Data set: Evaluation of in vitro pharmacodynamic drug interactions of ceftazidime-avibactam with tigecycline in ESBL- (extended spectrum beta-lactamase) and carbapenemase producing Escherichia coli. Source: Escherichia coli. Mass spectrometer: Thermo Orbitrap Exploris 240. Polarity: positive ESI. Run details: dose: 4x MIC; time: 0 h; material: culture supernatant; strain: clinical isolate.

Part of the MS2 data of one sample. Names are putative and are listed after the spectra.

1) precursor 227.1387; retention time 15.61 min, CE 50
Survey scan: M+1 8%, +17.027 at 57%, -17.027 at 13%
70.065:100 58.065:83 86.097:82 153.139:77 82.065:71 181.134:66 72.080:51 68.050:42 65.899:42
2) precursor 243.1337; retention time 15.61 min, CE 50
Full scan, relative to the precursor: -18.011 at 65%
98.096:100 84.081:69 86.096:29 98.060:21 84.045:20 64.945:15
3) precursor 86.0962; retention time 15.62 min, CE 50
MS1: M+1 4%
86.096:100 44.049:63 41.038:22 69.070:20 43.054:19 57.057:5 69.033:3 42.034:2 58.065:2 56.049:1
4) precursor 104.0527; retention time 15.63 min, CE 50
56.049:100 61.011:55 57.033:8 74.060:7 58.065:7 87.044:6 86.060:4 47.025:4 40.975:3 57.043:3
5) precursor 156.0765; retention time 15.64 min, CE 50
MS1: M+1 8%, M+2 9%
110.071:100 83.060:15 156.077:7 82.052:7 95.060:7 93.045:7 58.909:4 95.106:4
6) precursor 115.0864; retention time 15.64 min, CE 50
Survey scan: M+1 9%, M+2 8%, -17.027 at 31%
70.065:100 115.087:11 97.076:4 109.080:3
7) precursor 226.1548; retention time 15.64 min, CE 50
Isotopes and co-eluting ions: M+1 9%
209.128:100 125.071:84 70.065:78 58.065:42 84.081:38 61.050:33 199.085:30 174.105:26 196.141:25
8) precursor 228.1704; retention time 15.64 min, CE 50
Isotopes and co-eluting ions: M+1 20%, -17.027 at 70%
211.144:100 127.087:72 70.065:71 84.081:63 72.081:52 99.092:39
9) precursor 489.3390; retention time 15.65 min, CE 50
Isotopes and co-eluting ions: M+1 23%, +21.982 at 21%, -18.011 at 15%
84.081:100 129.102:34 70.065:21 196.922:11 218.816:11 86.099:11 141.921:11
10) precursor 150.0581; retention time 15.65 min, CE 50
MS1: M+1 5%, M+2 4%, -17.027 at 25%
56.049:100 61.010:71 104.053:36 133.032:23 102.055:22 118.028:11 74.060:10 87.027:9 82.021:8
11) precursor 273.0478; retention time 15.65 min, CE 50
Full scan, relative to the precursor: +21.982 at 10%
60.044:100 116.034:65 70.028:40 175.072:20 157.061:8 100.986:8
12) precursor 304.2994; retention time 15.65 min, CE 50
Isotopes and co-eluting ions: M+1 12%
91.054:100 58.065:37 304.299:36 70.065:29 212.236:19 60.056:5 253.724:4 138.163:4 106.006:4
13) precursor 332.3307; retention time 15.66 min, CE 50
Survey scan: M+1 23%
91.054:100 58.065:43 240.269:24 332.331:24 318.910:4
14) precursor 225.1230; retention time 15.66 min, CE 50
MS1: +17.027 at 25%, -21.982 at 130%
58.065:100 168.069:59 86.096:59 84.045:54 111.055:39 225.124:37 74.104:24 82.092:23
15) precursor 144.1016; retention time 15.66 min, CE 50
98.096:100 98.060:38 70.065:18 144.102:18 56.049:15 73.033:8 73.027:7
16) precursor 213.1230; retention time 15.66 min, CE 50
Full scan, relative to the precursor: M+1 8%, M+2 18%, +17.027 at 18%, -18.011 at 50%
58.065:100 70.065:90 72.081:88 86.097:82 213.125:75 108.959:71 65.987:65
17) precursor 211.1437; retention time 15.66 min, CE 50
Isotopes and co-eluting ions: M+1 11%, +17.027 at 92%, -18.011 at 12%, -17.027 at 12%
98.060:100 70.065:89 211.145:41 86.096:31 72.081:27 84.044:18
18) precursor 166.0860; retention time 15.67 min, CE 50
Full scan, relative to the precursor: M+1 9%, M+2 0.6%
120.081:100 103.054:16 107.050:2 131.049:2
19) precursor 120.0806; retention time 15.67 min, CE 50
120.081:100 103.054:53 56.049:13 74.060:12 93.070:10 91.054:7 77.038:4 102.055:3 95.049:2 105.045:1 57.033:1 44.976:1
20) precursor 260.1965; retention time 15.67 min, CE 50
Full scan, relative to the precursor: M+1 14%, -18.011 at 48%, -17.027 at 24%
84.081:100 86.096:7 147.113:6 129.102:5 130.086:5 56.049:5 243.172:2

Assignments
1 (227.1387): Ion C11H19N2O3+, likely [M+H]+ of C11H18N2O3; structure open. Class: Carboxylic acids and derivatives.
Ranked candidates for C11H18N2O3 [M+H]+: cyclo(L-Leu-L-4-Hyp), CC(C)CC1NC(=O)C2CC(O)CN2C1=O 12% | CC(C)CC1NC(=O)C2C(O)CCN2C1=O 10% | CCC(C)C1NC(=O)C2C(O)CCN2C1=O 7% | CCC(C)C1NC(=O)C2CCC(O)N2C1=O 4% | Staphyloamide A, CCC(C)C1NC(=O)C2(O)CCCN2C1=O 4% | not listed 63%
Peak formulas, by exact mass: 58.065 C3H8N+ | 68.050 C4H6N+ | 70.065 C4H8N+ | 72.080 C4H10N+ | 82.065 C5H8N+ | 86.097 C5H12N+ | 153.139 C9H17N2+ (C2H2O3 lost) | 181.134 C10H17N2O+ (CH2O2 lost)
2 (243.1337): The ion is C11H19N2O4+. Confidence 0.99.
Peak formulas, by exact mass: 84.045 C4H6NO+ | 84.081 C5H10N+ | 86.096 C5H12N+ | 98.060 C5H8NO+ | 98.096 C6H12N+
3 (86.0962): The ion is C5H12N+. Confidence 1.00.
Peak formulas, by exact mass: 41.038 C3H5+ (C2H7N lost) | 43.054 C3H7+ (C2H5N lost) | 44.049 C2H6N+ (C3H6 lost) | 69.070 C5H9+ (NH3 lost) | 86.096 precursor
4 (104.0527): The ion is C4H10NS+. May be an in-source fragment.
Peak formulas, by exact mass: 56.049 C3H6N+ (CH4S lost) | 58.065 C3H8N+ (CH2S lost) | 61.011 C2H5S+ (C2H5N lost)
5 (156.0765): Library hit: histidine; C6H9N3O2; [M+H]+; NC(Cc1cnc[nH]1)C(=O)O. Compound class: Organic acids and derivatives > Carboxylic acids and derivatives.
Peak formulas, by exact mass: 83.060 C4H7N2+ (C2H3NO2 lost) | 93.045 C5H5N2+ (CH5NO2 lost) | 95.060 C5H7N2+ (CH3NO2 lost) | 110.071 C5H8N3+ histidine immonium | 156.077 precursor
6 (115.0864): The ion is C5H11N2O+. Class: Carboxylic acids and derivatives. May be an in-source fragment. Confidence 1.00.
Peak formulas, by exact mass: 70.065 C4H8N+ (CH3NO lost) | 115.087 precursor
7 (226.1548): Ion C11H20N3O2+, likely [M+H]+ of C11H19N3O2; structure open.
Peak formulas, by exact mass: 58.065 C3H8N+ | 70.065 C4H8N+ | 84.081 C5H10N+ | 125.071 C6H9N2O+ | 209.128 C11H17N2O2+ (NH3 lost)
8 (228.1704): The ion is C11H22N3O2+.
Ranked candidates for C11H21N3O2 [M+H]+: CC(C)CC1NC(=O)C(CCCN)NC1=O (in silico) 7% | 3-(4-aminobutyl)-6-propan-2-ylpiperazine-2,5-dione, CC(C)C1NC(=O)C(CCCCN)NC1=O (in silico) 4% | not listed 89%
Peak formulas, by exact mass: 70.065 C4H8N+ | 72.081 C4H10N+ | 84.081 C5H10N+ | 99.092 C5H11N2+ | 127.087 C6H11N2O+ | 211.144 C11H19N2O2+ (NH3 lost)
9 (489.3390): The ion is C22H45N6O6+. Class: Polypeptides.
Peak formulas, by exact mass: 70.065 C4H8N+ | 84.081 C5H10N+ | 129.102 C6H13N2O+
10 (150.0581): Methionine, C5H11NO2S, [M+H]+, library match (level 2). SMILES CSCCC(N)C(=O)O. (Organic acids and derivatives > Carboxylic acids and derivatives).
Peak formulas, by exact mass: 56.049 C3H6N+ (C2H6O2S lost) | 61.010 C2H5S+ (C3H7NO2 lost) | 74.060 C3H8NO+ (C2H4OS lost) | 87.027 C4H7S+ (CH5NO2 lost) | 102.055 C4H8NO2+ (CH4S lost) | 104.053 C4H10NS+ (CH2O2 lost) | 133.032 C5H9O2S+ (NH3 lost)
11 (273.0478): Ion C6H14N2O8P+, likely [M+H]+ of C6H13N2O8P; structure open. Class: Carboxylic acids and derivatives.
Ranked candidates for C6H13N2O8P [M+H]+: NC(CO)C(=O)NC(COP(=O)(O)O)C(=O)O (in silico) 13% | NC(COP(=O)(O)O)C(=O)NC(CO)C(=O)O (in silico) 7% | not listed 80%
Peak formulas, by exact mass: 60.044 C2H6NO+ | 70.028 C3H4NO+ | 116.034 C4H6NO3+ | 157.061 C4H14O4P+ | 175.072 C6H11N2O4+ (H3PO4 lost)
12 (304.2994): [M]+ of C21H38N: Benzododecinium, CCCCCCCCCCCC[N+](C)(C)Cc1ccccc1, or an isomer much like it. Class: Benzene and substituted derivatives. Confidence 0.95.
Ranked candidates for C21H38N [M]+: Benzododecinium, CCCCCCCCCCCC[N+](C)(C)Cc1ccccc1 95% | not listed 5%
Peak formulas, by exact mass: 58.065 C3H8N+ | 70.065 C4H8N+ | 91.054 C7H7+ | 212.236 C14H30N+ (C7H8 lost) | 304.299 precursor
13 (332.3307): [M]+ of C23H42N: Benzyl-dimethyl-tetradecylammonium, CCCCCCCCCCCCCC[N+](C)(C)Cc1ccccc1, or an isomer much like it. Class: Benzene and substituted derivatives. Confidence 0.96.
Ranked candidates for C23H42N [M]+: Benzyl-dimethyl-tetradecylammonium, CCCCCCCCCCCCCC[N+](C)(C)Cc1ccccc1 96% | not listed 4%
Peak formulas, by exact mass: 58.065 C3H8N+ | 91.054 C7H7+ | 240.269 C16H34N+ (C7H8 lost) | 332.331 precursor
14 (225.1230): The ion is C11H17N2O3+. Confidence 0.99.
Peak formulas, by exact mass: 58.065 C3H8N+ | 84.045 C4H6NO+ | 86.096 C5H12N+ | 111.055 C5H7N2O+ | 225.124 precursor
15 (144.1016): The ion is C7H14NO2+.
Peak formulas, by exact mass: 56.049 C3H6N+ (C4H8O2 lost) | 70.065 C4H8N+ (C3H6O2 lost) | 98.060 C5H8NO+ (C2H6O lost) | 98.096 C6H12N+ (CH2O2 lost) | 144.102 precursor
16 (213.1230): The ion is C10H17N2O3+.
Peak formulas, by exact mass: 58.065 C3H8N+ | 70.065 C4H8N+ | 72.081 C4H10N+ | 86.097 C5H12N+ | 213.125 precursor
17 (211.1437): The ion is C11H19N2O2+. Class: Carboxylic acids and derivatives. Confidence 1.00.
Peak formulas, by exact mass: 70.065 C4H8N+ | 72.081 C4H10N+ | 84.044 C4H6NO+ | 86.096 C5H12N+ | 98.060 C5H8NO+ | 211.145 precursor
18 (166.0860): Level 2: Phenylalanine | C9H11NO2 | [M+H]+ | NC(Cc1ccccc1)C(=O)O. Compound class: Carboxylic acids and derivatives.
Peak formulas, by exact mass: 103.054 C8H7+ (CH5NO2 lost) | 107.050 C7H7O+ (C2H5NO lost) | 120.081 C8H10N+ (CH2O2 lost) | 131.049 C9H7O+ (H2O + NH3 lost)
19 (120.0806): The ion is C8H10N+. May be an in-source fragment.
Peak formulas, by exact mass: 56.049 C3H6N+ (C5H4 lost) | 77.038 C6H5+ (C2H5N lost) | 91.054 C7H7+ (CH3N lost) | 93.070 C7H9+ (HCN lost) | 103.054 C8H7+ (NH3 lost) | 120.081 precursor
20 (260.1965): [M+H]+ of H-Lys-Leu-OH (C12H25N3O3); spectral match. CC(C)CC(NC(=O)C(N)CCCCN)C(=O)O Isomers are not excluded. Compound class: Carboxylic acids and derivatives.
Peak formulas, by exact mass: 56.049 C3H6N+ | 84.081 C5H10N+ | 86.096 C5H12N+ | 129.102 C6H13N2O+ | 130.086 C6H12NO2+ | 147.113 C6H15N2O2+
